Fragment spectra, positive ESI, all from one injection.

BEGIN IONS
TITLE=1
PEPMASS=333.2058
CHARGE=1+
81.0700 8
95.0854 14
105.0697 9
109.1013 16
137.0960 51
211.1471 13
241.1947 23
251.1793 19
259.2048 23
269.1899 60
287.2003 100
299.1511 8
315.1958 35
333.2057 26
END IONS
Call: Main product ions: 287.2003 C19H27O2+, 269.1899 C19H25O+. Composition C20H29O4+; not identified further. RT 3.1 min.

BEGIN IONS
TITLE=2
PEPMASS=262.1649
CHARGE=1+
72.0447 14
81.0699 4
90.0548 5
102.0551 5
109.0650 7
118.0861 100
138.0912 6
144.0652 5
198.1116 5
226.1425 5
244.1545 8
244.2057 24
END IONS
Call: Peaks explained: 244.1545 C12H22NO4+, 144.0652 C6H10NO3+, 138.0912 C8H12NO+, 118.0861 C5H12NO2+, 109.0650 C7H9O+, 72.0447 C3H6NO+. C12H24NO5+; most likely C12H23NO5 as [M+H]+. No structure assigned. RT 3.1 min.
Ranked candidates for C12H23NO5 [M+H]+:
- CCOC(=O)CCNC(=O)C(O)C(C)(C)C(C)O (in silico) (0.12)
- something else (0.88)

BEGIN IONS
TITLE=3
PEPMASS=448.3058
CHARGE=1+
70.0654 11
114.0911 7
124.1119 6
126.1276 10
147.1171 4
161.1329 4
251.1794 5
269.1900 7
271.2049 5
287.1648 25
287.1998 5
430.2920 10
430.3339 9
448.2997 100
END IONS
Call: Unknown. RT 3.6 min.

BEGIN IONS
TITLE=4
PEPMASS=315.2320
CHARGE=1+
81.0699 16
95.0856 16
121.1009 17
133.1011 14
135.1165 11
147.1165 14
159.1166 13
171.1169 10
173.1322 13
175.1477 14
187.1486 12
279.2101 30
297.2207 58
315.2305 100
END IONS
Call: Main product ions: 297.2207 C21H29O+, 279.2101 C21H27+, 147.1165 C11H15+, 133.1011 C10H13+, 95.0856 C7H11+, 81.0699 C6H9+. Composition C21H31O2+; not identified further. RT 3.4 min.
Ranked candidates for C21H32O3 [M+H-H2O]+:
- 5beta-dihydrodeoxycorticosterone, CC12CCC(=O)CC1CCC1C2CCC2(C)C(C(=O)CO)CCC12 (0.08)
- Alfaxalone, CC(=O)C1CCC2C3CCC4CC(O)CCC4(C)C3C(=O)CC12C (0.08)
- something else (0.84)

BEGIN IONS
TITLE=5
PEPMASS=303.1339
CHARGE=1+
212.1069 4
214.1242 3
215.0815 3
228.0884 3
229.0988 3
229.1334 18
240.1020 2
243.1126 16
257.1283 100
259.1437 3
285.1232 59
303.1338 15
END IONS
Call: Main product ions: 285.1232 C16H17N2O3+, 257.1283 C15H17N2O2+, 243.1126 C14H15N2O2+, 229.1334 C14H17N2O+. Composition C16H19N2O4+; not identified further. RT 3.6 min.

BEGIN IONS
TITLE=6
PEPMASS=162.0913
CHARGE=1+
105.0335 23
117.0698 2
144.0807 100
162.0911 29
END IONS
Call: Peaks explained: 144.0807 C10H10N+, 105.0335 C7H5O+. C10H12NO+; most likely C10H11NO as [M+H]+. No structure assigned. RT 3.2 min.
Ranked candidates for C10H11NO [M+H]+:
- Indole-3-ethanol, OCCc1c[nH]c2ccccc12 (0.33)
- Dereplicator Identification - Pediculine, CC1C=C(CO)c2ccncc21 (0.09)
- something else (0.58)

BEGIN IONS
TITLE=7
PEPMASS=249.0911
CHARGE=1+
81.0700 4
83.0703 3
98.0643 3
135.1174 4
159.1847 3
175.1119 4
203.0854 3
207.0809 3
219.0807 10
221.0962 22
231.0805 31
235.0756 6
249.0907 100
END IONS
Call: Peaks explained: 235.0756 C16H11O2+, 231.0805 C17H11O+, 221.0962 C16H13O+, 219.0807 C16H11O+, 207.0809 C15H11O+, 203.0854 C16H11+. Composition C17H13O2+; not identified further. RT 3.4 min.

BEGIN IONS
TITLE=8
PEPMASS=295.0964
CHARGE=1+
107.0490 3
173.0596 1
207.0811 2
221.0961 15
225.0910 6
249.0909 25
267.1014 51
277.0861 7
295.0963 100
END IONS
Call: Composition C18H15O4+; not identified further. RT 3.5 min.

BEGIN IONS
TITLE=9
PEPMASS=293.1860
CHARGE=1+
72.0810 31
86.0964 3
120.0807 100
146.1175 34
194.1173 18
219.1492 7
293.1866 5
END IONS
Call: Fragments: 219.1492 C13H19N2O+, 194.1173 C11H16NO2+, 146.1175 C7H16NO2+, 120.0807 C8H10N+, 72.0810 C4H10N+. C16H25N2O3+; most likely C16H24N2O3 as [M+H]+. No structure assigned. Class: Carboxylic acids and derivatives. RT 3.4 min.
Ranked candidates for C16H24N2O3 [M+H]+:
- CCOC(=O)C(NC(=O)C(N)Cc1ccccc1)C(C)C (in silico) (0.14)
- something else (0.86)

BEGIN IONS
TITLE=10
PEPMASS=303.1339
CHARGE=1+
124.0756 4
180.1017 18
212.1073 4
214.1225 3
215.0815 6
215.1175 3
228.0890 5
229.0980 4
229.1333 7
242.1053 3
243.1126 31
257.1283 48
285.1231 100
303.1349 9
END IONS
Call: Assigned ions: 285.1231 C16H17N2O3+, 257.1283 C15H17N2O2+, 243.1126 C14H15N2O2+, 180.1017 C10H14NO2+. C16H19N2O4+; most likely C16H18N2O4 as [M+H]+. No structure assigned. RT 3.2 min.
Ranked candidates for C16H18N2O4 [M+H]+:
- C=CC1=C(C)C(=CC2=C(C)C(CCC(=O)O)C(=O)N2)NC1=O (0.38)
- C=CC1=C(C)C(=O)NC1=CC1=C(C)C(CCC(=O)O)C(=O)N1 (0.35)
- something else (0.27)

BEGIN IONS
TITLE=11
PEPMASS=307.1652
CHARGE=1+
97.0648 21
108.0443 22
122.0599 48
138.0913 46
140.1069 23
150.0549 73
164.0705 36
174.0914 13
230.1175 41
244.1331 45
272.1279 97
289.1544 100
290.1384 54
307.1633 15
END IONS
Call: Fragment formulas: 289.1544 C16H21N2O3+, 272.1279 C16H18NO3+. Composition C16H23N2O4+; not identified further. RT 3.5 min.

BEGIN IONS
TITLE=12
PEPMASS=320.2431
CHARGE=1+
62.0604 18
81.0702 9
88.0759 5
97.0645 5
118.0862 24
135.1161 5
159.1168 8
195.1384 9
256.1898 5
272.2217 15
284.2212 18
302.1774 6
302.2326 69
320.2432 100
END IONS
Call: Fragments: 302.2326 C16H32NO4+, 118.0862 C5H12NO2+. C16H34NO5+; most likely C16H33NO5 as [M+H]+. No structure assigned. RT 3.4 min.

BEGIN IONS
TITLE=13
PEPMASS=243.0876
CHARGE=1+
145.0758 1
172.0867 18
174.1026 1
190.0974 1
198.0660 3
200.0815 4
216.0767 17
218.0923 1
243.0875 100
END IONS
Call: Assigned ions: 216.0767 C11H10N3O2+, 200.0815 C11H10N3O+, 198.0660 C11H8N3O+, 172.0867 C10H10N3+. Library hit: lumichrome; C12H10N4O2; [M+H]+; [nH]1c(=O)[nH]c2nc3cc(C)c(C)cc3nc2c1=O. (Pteridines and derivatives). RT 3.3 min.

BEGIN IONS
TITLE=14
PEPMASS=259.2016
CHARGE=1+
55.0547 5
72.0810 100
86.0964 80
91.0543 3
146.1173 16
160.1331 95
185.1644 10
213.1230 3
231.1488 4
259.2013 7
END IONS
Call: Assigned ions: 160.1331 C8H18NO2+, 86.0964 C5H12N+, 72.0810 C4H10N+. C13H27N2O3+; most likely C13H26N2O3 as [M+H]+. No structure assigned. Class: Carboxylic acids and derivatives. RT 3.2 min.
Ranked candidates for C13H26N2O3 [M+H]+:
- CCOC(=O)C(NC(=O)C(N)C(C)C)C(C)CC (in silico) (0.13)
- something else (0.87)

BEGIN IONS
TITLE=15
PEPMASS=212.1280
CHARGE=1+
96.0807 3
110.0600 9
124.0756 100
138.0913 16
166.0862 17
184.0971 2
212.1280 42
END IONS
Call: Composition C11H18NO3+; not identified further. RT 3.5 min.

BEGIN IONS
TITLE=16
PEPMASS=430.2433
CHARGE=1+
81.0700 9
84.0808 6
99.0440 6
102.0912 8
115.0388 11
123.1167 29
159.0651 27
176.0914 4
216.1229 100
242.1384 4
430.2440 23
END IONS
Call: Assigned ions: 216.1229 C10H18NO4+, 159.0651 C7H11O4+, 123.1167 C9H15+, 115.0388 C5H7O3+, 102.0912 C5H12NO+, 81.0700 C6H9+. Composition C21H36NO8+; not identified further. Class: Carboxylic acids and derivatives. RT 3.2 min.

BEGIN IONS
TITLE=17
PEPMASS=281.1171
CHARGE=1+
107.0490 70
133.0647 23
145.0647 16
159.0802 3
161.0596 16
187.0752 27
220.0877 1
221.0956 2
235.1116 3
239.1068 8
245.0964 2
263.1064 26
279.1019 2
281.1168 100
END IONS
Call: Fragments: 263.1064 C18H15O2+, 187.0752 C12H11O2+, 133.0647 C9H9O+, 107.0490 C7H7O+. Composition C18H17O3+; not identified further. RT 3.3 min.

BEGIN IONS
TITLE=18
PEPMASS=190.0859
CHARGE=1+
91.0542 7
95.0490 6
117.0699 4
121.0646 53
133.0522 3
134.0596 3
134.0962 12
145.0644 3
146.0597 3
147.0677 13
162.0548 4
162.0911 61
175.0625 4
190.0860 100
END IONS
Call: Fragment formulas: 162.0911 C10H12NO+, 134.0962 C9H12N+, 121.0646 C8H9O+, 91.0542 C7H7+. Composition C11H12NO2+; not identified further. RT 3.1 min.

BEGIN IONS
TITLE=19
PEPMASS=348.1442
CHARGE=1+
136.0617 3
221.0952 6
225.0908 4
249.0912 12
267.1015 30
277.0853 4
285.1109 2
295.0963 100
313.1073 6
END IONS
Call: Fragments: 295.0963 C18H15O4+, 267.1015 C17H15O3+, 249.0912 C17H13O2+. Composition C18H22NO6+; not identified further. RT 3.5 min.

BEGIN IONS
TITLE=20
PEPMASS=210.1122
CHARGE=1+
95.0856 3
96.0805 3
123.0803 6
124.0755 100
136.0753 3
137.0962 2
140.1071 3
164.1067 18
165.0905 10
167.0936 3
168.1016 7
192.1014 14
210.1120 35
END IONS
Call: Assigned ions: 192.1014 C11H14NO2+, 165.0905 C10H13O2+, 164.1067 C10H14NO+, 124.0755 C7H10NO+. C11H16NO3+; most likely C11H15NO3 as [M+H]+. No structure assigned. RT 3.2 min.

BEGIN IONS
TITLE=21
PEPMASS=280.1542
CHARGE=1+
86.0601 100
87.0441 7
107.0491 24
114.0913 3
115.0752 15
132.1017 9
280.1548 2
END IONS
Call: Fragment formulas: 132.1017 C6H14NO2+, 115.0752 C6H11O2+, 107.0491 C7H7O+, 87.0441 C4H7O2+, 86.0601 C4H8NO+. Composition C15H22NO4+; not identified further. Class: Carboxylic acids and derivatives. RT 3.4 min.

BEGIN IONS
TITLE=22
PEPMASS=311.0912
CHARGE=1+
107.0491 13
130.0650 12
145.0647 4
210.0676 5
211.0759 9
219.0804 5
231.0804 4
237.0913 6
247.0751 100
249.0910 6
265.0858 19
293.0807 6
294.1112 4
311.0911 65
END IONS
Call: Fragment formulas: 265.0858 C17H13O3+, 249.0910 C17H13O2+, 247.0751 C17H11O2+, 237.0913 C16H13O2+, 211.0759 C14H11O2+, 107.0491 C7H7O+. C18H15O5+; most likely C18H14O5 as [M+H]+. No structure assigned. RT 3.2 min.

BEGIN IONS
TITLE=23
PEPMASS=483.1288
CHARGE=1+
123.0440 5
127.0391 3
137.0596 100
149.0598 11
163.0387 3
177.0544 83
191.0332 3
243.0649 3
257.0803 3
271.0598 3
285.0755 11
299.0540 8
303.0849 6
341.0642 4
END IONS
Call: Fragments: 285.0755 C16H13O5+, 177.0544 C10H9O3+, 149.0598 C9H9O2+, 137.0596 C8H9O2+. C25H23O10+; most likely C25H22O10 as [M+H]+. No structure assigned. RT 3.3 min.

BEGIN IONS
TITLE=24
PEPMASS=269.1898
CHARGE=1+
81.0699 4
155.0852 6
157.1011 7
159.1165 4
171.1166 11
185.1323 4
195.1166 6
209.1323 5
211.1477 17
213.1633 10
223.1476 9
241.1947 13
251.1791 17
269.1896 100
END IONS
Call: Main product ions: 251.1791 C19H23+, 211.1477 C16H19+. Composition C19H25O+; not identified further. RT 3.1 min.

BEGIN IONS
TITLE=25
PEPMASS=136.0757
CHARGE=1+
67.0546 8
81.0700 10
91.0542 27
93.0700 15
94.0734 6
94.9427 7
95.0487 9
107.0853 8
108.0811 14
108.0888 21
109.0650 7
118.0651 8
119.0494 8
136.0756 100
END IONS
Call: Composition C8H10NO+; not identified further. RT 3.2 min.

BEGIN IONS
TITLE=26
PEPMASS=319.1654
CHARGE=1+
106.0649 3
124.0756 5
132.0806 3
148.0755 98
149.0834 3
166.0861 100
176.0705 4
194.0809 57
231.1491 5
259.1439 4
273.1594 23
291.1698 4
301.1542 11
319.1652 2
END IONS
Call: Fragments: 301.1542 C17H21N2O3+, 273.1594 C16H21N2O2+, 194.0809 C10H12NO3+, 166.0861 C9H12NO2+, 148.0755 C9H10NO+, 124.0756 C7H10NO+. C17H23N2O4+; most likely C17H22N2O4 as [M+H]+. No structure assigned. RT 3.5 min.

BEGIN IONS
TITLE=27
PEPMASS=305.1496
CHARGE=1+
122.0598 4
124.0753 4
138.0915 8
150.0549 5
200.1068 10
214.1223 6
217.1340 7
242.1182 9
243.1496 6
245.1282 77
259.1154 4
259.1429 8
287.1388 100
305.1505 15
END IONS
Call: Assigned ions: 287.1388 C16H19N2O3+, 245.1282 C14H17N2O2+. C16H21N2O4+; most likely C16H20N2O4 as [M+H]+. No structure assigned. Class: Pyrrolines. RT 3.4 min.
Ranked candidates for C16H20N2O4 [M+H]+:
- CCC1=C(C=C2NC(=O)C(CCC(=O)O)=C2C)NC(=O)C1C (0.15)
- CCC1C(=O)NC(C=C2NC(=O)C(CCC(=O)O)=C2C)=C1C (0.14)
- something else (0.71)

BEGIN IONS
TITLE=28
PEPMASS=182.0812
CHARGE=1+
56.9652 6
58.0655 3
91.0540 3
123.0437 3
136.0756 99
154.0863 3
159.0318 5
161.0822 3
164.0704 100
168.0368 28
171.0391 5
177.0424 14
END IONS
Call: Fragments: 164.0704 C9H10NO2+, 136.0756 C8H10NO+. C9H12NO3+; most likely C9H11NO3 as [M+H]+. No structure assigned. RT 3.2 min.
Ranked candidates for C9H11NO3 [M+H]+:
- Tyrosine, NC(Cc1ccc(O)cc1)C(=O)O (0.13)
- something else (0.87)

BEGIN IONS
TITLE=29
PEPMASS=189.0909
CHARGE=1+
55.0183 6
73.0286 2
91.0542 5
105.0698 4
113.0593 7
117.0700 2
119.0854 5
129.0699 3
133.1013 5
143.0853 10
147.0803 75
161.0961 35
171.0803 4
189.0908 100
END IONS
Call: Assigned ions: 161.0961 C11H13O+, 147.0803 C10H11O+, 143.0853 C11H11+, 133.1013 C10H13+, 113.0593 C6H9O2+, 55.0183 C3H3O+. Composition C12H13O2+; not identified further. RT 3.4 min.

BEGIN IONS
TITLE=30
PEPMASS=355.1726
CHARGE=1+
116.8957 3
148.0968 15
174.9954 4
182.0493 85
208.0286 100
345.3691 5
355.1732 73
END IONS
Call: No annotation. RT 3.3 min.

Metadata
Source given for the study: environmental samples
Acquired on: Q Exactive
This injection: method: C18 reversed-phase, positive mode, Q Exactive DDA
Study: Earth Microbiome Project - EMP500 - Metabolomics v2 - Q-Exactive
